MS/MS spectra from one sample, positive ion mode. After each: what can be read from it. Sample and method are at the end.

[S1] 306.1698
81.0700:7.3, 93.0699:12.3 <C7H9+>, 105.0699:11.9 <C8H9+>, 107.0855:4.0 <C8H11+ loss of C9H13NO4>, 143.0856:6.8 <C11H11+ loss of C6H13NO4>, 147.0441:4.6, 151.0754:10.1, 155.0856:4.2 <C12H11+ loss of C5H13NO4>, 157.1013:5.4 <C12H13+ loss of C5H11NO4>, 197.1325:23.0 <C15H17+ loss of C2H7NO4>, 199.1485:5.8, 207.1170:17.9 <C16H15+ loss of CH9NO4>, 215.1432:12.8, 225.1277:59.7 <C16H17O+ loss of CH7NO3>, 227.1439:4.8 <C16H19O+ loss of CH5NO3>, 243.1380:47.2 <C16H19O2+ loss of CH5NO2>, 253.1224:7.7 <C17H17O2+ loss of 2 H2O + NH3>, 271.1328:86.1 <C17H19O3+ loss of H2O + NH3>, 289.1432:100.0 <C17H21O4+ loss of NH3>, 306.1696:9.6 <C17H24NO4+ (precursor)>
Best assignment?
Level 3: related to the [M+NH4]+ ion of 11a-Hydroxy-4,4,9-trimethyl-9-vinyl-1,2,3,4,9,10,11,11a-octahydrodibenzo[c,e]oxepine-5,7-dione, C=CC1(C)C=C2C(=O)OC(=O)C3=C(CCCC3(C)C)C2(O)CC1, with -C2H4 (-28.0313 Da). Ion C17H24NO4+, neutral C17H20O4. The formula is firmer than the structure. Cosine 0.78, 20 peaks. tR 7.4 min.

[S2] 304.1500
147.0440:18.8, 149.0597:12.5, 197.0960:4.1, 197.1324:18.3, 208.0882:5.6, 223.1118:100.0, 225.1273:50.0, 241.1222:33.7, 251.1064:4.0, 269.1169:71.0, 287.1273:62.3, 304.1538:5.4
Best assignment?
Unknown. tR 7.4 min.

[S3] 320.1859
81.0699:3.3 <C6H9+>, 93.0700:4.9 <C7H9+>, 105.0701:5.1 <C8H9+>, 131.0858:3.3 <C10H11+ loss of C8H15NO4>, 147.0444:6.5 <C9H7O2+ loss of C9H19NO2>, 151.0755:3.4 <C9H11O2+ loss of C9H15NO2>, 163.0391:19.7 <C9H7O3+ loss of C9H19NO>, 165.0552:9.2 <C9H9O3+ loss of C9H17NO>, 197.1331:6.0 <C15H17+ loss of C3H9NO4>, 207.1170:5.8 <C16H15+ loss of C2H11NO4>, 225.1279:16.1 <C16H17O+ loss of C2H9NO3>, 238.1376:3.6, 239.1079:9.0 <C16H15O2+ loss of C2H11NO2>, 243.1388:11.4 <C16H19O2+ loss of C2H7NO2>, 257.1187:6.4, 271.1330:33.8 <C17H19O3+ loss of CH7NO>, 285.1118:6.6, 289.1434:34.8 <C17H21O4+ loss of CH5N>, 302.1760:7.7 <C18H24NO3+ loss of H2O>, 303.1221:10.0, 303.1584:3.6, 320.1856:100.0 <C18H26NO4+ (precursor)>
Annotation?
Ion formula C18H26NO4+; adduct and structure open. Confidence 1.00. tR 7.3 min.

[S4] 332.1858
107.0854:11.0 <C8H11+>, 123.1168:16.4 <C9H15+>, 139.0755:16.5 <C8H11O2+ loss of C11H15NO2>, 149.0962:17.0 <C10H13O+ loss of C9H13NO3>, 177.0913:14.6 <C11H13O2+ loss of C8H13NO2>, 195.1019:15.1 <C11H15O3+ loss of C8H11NO>, 205.0867:11.1 <C12H13O3+ loss of C7H13NO>, 219.1384:12.9 <C14H19O2+ loss of C5H7NO2>, 223.1151:15.4, 225.1102:19.5, 237.1124:34.3 <C13H17O4+ loss of C6H9N>, 241.1221:17.9 <C16H17O2+ loss of C3H9NO2>, 255.1228:11.5, 265.1092:13.4, 265.1420:12.2, 269.1175:15.7 <C17H17O3+ loss of C2H9NO>, 279.1592:42.0 <C16H23O4+ loss of C3H3N>, 283.1197:22.3, 287.1283:20.4 <C17H19O4+ loss of C2H7N>, 297.1706:25.6, 314.1770:12.6, 332.1866:100.0 <C19H26NO4+ (precursor)>
Annotation?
Ion formula C19H26NO4+; adduct and structure open. Confidence 0.98. tR 7.3 min.

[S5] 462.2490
270.1854:34.0 <C18H24NO+ loss of C7H12O6>, 298.1801:39.8 <C19H24NO2+ loss of C6H12O5>, 316.1910:100.0 <C19H26NO3+ loss of C6H10O4>
What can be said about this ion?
C25H36NO7+; most likely C25H35NO7 as [M+H]+. No structure assigned. Confidence 0.91. tR 7.2 min.

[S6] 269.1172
81.0701:4.6 <C6H9+ loss of C11H8O3>, 147.0442:100.0 <C9H7O2+ loss of C8H10O>, 149.0599:21.3 <C9H9O2+ loss of C8H8O>, 173.0599:14.4 <C11H9O2+ loss of C6H8O>, 195.1172:7.1 <C15H15+ loss of C2H2O3>, 208.0885:31.0 <C15H12O+•>, 223.1121:90.9 <C16H15O+ loss of CH2O2>, 241.1226:11.1 <C16H17O2+ loss of CO>, 269.1167:12.7 <C17H17O3+ (precursor)>
Which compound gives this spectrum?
Ion formula C17H17O3+; adduct and structure open. Confidence 1.00. tR 7.5 min.

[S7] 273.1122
133.0285:29.4 <C8H5O2+ loss of C8H12O2>, 135.0442:11.2 <C8H7O2+ loss of C8H10O2>, 181.1012:4.1 <C14H13+ loss of C2H4O4>, 194.0728:6.5, 209.0964:100.0 <C15H13O+ loss of CH2O2 + H2O>, 227.1070:15.6 <C15H15O2+ loss of CH2O2>, 273.1123:16.1 <C16H17O4+ (precursor)>
Annotation?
Ion formula C16H17O4+; adduct and structure open. Confidence 1.00. tR 7.2 min.

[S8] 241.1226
81.0700:14.2 <C6H9+ loss of C10H8O2>, 93.0700:13.7 <C7H9+ loss of C9H8O2>, 105.0700:11.7 <C8H9+ loss of C8H8O2>, 107.0856:11.9 <C8H11+ loss of C8H6O2>, 121.1013:12.5 <C9H13+ loss of C7H4O2>, 147.0442:72.3 <C9H7O2+ loss of C7H10>, 149.0600:64.5 <C9H9O2+ loss of C7H8>, 155.0858:21.1 <C12H11+ loss of C4H6O2>, 173.0599:41.9 <C11H9O2+ loss of C5H8>, 176.9891:10.7, 177.0913:14.1 <C11H13O2+ loss of C5H4>, 177.1275:14.4, 180.0938:9.3, 181.1227:9.6, 194.9999:10.5, 195.1172:21.2 <C15H15+ loss of CH2O2>, 197.1325:21.4 <C15H17+ loss of CO2>, 208.0886:63.4 <C15H12O+•>, 209.1177:10.1, 223.1126:100.0 <C16H15O+ loss of H2O>, 223.1334:18.6, 241.1227:50.8 <C16H17O2+ (precursor)>
Identity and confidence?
Ion formula C16H17O2+; adduct and structure open. Confidence 1.00. tR 7.5 min.

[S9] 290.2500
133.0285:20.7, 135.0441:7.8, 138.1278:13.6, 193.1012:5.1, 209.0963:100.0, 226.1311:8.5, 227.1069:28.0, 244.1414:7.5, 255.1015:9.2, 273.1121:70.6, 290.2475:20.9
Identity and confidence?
No annotation. tR 7.2 min.

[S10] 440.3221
97.0650:19.9 <C6H9O+>, 99.0805:4.7 <C6H11O+>, 109.1012:4.2 <C8H13+>, 115.0755:100.0 <C6H11O2+>, 117.0911:35.4 <C6H13O2+>, 137.0603:4.4 <C8H9O2+>, 173.1178:7.0 <C9H17O3+>, 175.1333:12.6 <C9H19O3+>, 231.1582:6.6, 233.1761:4.7, 327.1597:5.1, 341.1755:5.6, 345.1704:6.1, 359.1876:7.9, 373.1654:4.4, 377.2005:6.7, 387.1770:7.5, 391.1370:4.2, 391.1761:6.0, 405.1940:15.8, 422.2849:4.9, 423.2096:6.7
What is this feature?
C21H46NO8+; most likely C21H42O8 as [M+NH4]+. No structure assigned. Likely class: Organooxygen compounds. Confidence 0.94. tR 7.3 min.

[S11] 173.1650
100.0758:4.1 <C5H10NO+ loss of C4H11N>, 117.1024:18.7 <C5H13N2O+ loss of C4H8>, 130.1592:100.0 <C8H20N+ loss of HNCO>, 156.1386:15.0 <C9H18NO+ loss of NH3>, 173.1651:93.6 <C9H21N2O+ (precursor)>
Identity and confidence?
C9H21N2O+; most likely C9H20N2O as [M+H]+. No structure assigned. Likely class: Organic carbonic acids and derivatives. Confidence 0.99. tR 7.2 min.
Ranked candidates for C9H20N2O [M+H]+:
46% 1,1-dibutylurea, CCCCN(CCCC)C(N)=O
54% not listed

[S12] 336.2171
93.0700:3.2 <C7H9+>, 95.0857:1.8 <C7H11+>, 101.0598:2.2 <C5H9O2+>, 105.0700:1.9 <C8H9+>, 129.0548:2.2 <C6H9O3+>, 151.0753:2.4 <C9H11O2+ loss of C10H19NO2>, 153.0912:6.1 <C9H13O2+ loss of C10H17NO2>, 197.0960:1.9, 217.1592:1.8 <C15H21O+ loss of C4H9NO3>, 227.1441:3.5 <C16H19O+ loss of C3H11NO3>, 241.1225:2.4 <C16H17O2+ loss of C3H13NO2>, 245.1539:8.3 <C16H21O2+ loss of C3H9NO2>, 255.1387:2.7 <C17H19O2+ loss of C2H11NO2>, 273.1489:15.0 <C17H21O3+ loss of C2H9NO>, 283.1327:1.7, 291.1591:25.9 <C17H23O4+ loss of C2H7N>, 301.1438:4.0, 301.1798:1.8 <C19H25O3+ loss of H2O + NH3>, 318.1752:1.9, 319.1537:6.5, 319.1906:2.2 <C19H27O4+ loss of NH3>, 336.2174:100.0 <C19H30NO4+ (precursor)>
Annotation?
Ion formula C19H30NO4+; adduct and structure open. Confidence 0.97. tR 7.4 min.

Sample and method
Source given for the study: environmental samples
MS platform: Q Exactive
Sample: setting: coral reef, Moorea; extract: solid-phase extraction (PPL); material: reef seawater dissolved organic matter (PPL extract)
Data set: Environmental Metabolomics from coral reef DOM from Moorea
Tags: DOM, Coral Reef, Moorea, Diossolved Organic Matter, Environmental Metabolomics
